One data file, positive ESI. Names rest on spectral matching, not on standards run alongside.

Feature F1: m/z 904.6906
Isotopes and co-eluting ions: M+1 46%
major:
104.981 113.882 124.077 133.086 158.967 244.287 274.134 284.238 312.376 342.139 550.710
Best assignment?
No confident match or formula. Elutes at 5.6 min. Energy setting: 35.

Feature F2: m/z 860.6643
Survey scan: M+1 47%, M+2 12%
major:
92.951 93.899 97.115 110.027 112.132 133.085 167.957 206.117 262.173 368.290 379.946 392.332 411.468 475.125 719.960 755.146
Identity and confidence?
Unknown. Elutes at 5.6 min. Energy setting: 35.

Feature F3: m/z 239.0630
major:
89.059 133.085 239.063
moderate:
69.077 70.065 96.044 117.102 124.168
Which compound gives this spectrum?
The ion is C8H12N2NaO5+. Class: Carboxylic acids and derivatives. Another ion of the same compound would help confirm this. Elutes at 5.6 min. Energy setting: 35.
Assigned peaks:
70.065: C4H8N+
89.059: C4H9O2+
96.044: C5H6NO+
239.063: precursor

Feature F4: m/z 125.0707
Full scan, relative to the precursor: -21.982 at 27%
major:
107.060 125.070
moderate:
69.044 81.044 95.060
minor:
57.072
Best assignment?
Ion C6H9N2O+, likely [M+H]+ of C6H8N2O; structure open. Elutes at 5.7 min. Energy setting: 35.
Structure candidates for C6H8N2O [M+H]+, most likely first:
1H-1,4-diazepin-6-ylmethanol, OCC1=CNC=CN=C1, p=15%
(1-ethenylimidazol-4-yl)methanol, C=Cn1cnc(CO)c1, p=4%
3-(1H-imidazol-5-yl)prop-2-en-1-ol, OCC=Cc1cnc[nH]1, p=3%
none of these, p=78%
Assigned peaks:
69.044: C3H5N2+
81.044: C4H5N2+
95.060: C5H7N2+
107.060: C6H7N2+
125.070: precursor

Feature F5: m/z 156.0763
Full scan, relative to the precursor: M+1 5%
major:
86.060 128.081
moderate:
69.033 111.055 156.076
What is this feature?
The ion is C6H10N3O2+. Elutes at 5.7 min. Energy setting: 35.
Assigned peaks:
69.033: C4H5O+
86.060: C4H8NO+
111.055: C5H7N2O+
128.081: C5H10N3O+
156.076: precursor

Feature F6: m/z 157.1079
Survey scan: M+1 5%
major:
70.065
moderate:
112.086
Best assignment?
The ion is C6H13N4O+. Class: Carboxylic acids and derivatives. Elutes at 5.8 min. Energy setting: 35.
Structure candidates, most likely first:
Arginine, NC(N)=NCCCC(N)C(=O)O as [M+H-H2O]+, p=30%
1-carbamimidoylpyrrolidine-2-carboxamide, N=C(N)N1CCCC1C(N)=O as [M+H]+, p=8%
2-(2-oxopiperidin-3-yl)guanidine, NC(N)=NC1CCCNC1=O as [M+H]+, p=6%
3-amino-2-oxopiperidine-1-carboximidamide, N=C(N)N1CCCC(N)C1=O as [M+H]+, p=5%
none of these, p=51%
Assigned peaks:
70.065: C4H8N+
112.086: C5H10N3+

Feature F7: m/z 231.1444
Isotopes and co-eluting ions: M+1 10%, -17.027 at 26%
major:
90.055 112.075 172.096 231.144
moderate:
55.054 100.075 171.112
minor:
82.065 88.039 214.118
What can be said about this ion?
Ion C9H19N4O3+, likely [M+H]+ of C9H18N4O3; structure open. Class: Carboxylic acids and derivatives. Elutes at 5.8 min. Energy setting: 35.
Structure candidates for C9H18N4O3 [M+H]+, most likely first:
COC(=O)CNC(=O)CCCCN=C(N)N (in silico), p=9%
NC(N)=NCCCCC(=O)NCCC(=O)O (in silico), p=8%
none of these, p=83%
Assigned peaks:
55.054: C4H7+
82.065: C5H8N+
88.039: C3H6NO2+
90.055: C3H8NO2+
100.075: C5H10NO+
112.075: C6H10NO+
171.112: C8H15N2O2+
172.096: C8H14NO3+
214.118: C9H16N3O3+
231.144: precursor

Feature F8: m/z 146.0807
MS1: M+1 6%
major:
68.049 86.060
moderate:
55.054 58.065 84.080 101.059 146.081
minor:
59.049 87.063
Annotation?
Ion C6H12NO3+, likely [M+H]+ of C6H11NO3; structure open. Elutes at 5.8 min. Energy setting: 35.
Structure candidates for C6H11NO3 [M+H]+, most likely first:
COC(=O)C1CC(O)CN1, p=43%
none of these, p=57%
Assigned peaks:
55.054: C4H7+
58.065: C3H8N+
59.049: C3H7O+
68.049: C4H6N+
84.080: C5H10N+
86.060: C4H8NO+
101.059: C5H9O2+
146.081: precursor

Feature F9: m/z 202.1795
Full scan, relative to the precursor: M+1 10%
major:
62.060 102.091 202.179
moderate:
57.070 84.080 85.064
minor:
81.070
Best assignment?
Level 2: 4-Hydroxy-1-(2-hydroxyethyl)-2,2,6,6-tetramethylpiperidine | C11H23NO2 | [M+H]+ | CC1(C)CC(O)CC(C)(C)N1CCO. Elutes at 5.8 min. Energy setting: 35.
Assigned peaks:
57.070: C4H9+
62.060: C2H8NO+
81.070: C6H9+
84.080: C5H10N+ tetrahydropyridinium (piperidine type)
85.064: C5H9O+
102.091: C5H12NO+
202.179: precursor

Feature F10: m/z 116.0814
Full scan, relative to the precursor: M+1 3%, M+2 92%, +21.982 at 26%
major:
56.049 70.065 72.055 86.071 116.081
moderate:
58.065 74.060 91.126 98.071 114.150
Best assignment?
Ion C4H10N3O+, likely [M+H]+ of C4H9N3O; structure open. Elutes at 5.8 min. Energy setting: 35.
Assigned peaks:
56.049: C3H6N+
58.065: C3H8N+
74.060: C3H8NO+
86.071: C3H8N3+
98.071: C4H8N3+
116.081: precursor

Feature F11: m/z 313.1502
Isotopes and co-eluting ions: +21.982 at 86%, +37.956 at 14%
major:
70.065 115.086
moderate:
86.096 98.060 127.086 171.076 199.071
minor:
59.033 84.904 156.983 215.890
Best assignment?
Ion C13H21N4O5+, likely [M+H]+ of C13H20N4O5; structure open. Elutes at 5.9 min. Energy setting: 35.
Assigned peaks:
70.065: C4H8N+
86.096: C5H12N+
98.060: C5H8NO+
115.086: C5H11N2O+
127.086: C6H11N2O+
171.076: C7H11N2O3+
199.071: C8H11N2O4+

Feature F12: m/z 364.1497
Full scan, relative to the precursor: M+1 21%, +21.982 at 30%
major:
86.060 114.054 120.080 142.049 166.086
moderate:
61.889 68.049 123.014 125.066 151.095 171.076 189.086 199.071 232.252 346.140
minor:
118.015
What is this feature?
Ion C17H22N3O6+, likely [M+H]+ of C17H21N3O6; structure open. Elutes at 6.0 min. Energy setting: 35.
Structure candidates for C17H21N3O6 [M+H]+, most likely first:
O=CN1CC(O)CC1C(=O)NCC(=O)NC(Cc1ccccc1)C(=O)O (in silico), p=19%
none of these, p=81%
Assigned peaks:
68.049: C4H6N+
86.060: C4H8NO+
114.054: C5H8NO2+
120.080: C8H10N+
142.049: C6H8NO3+
151.095: C6H15O4+
166.086: C9H12NO2+
171.076: C7H11N2O3+
189.086: C7H13N2O4+
199.071: C8H11N2O4+

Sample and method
Species: Homo sapiens
Instrument: Obitrap ID-X Tribrid
Method: HILIC, positive ESI, metabolomics
Material: tibial bone
Time: 790 days post-mortem
Clinical group: deceased body donor
Decomposition stage: Skeletonised
Data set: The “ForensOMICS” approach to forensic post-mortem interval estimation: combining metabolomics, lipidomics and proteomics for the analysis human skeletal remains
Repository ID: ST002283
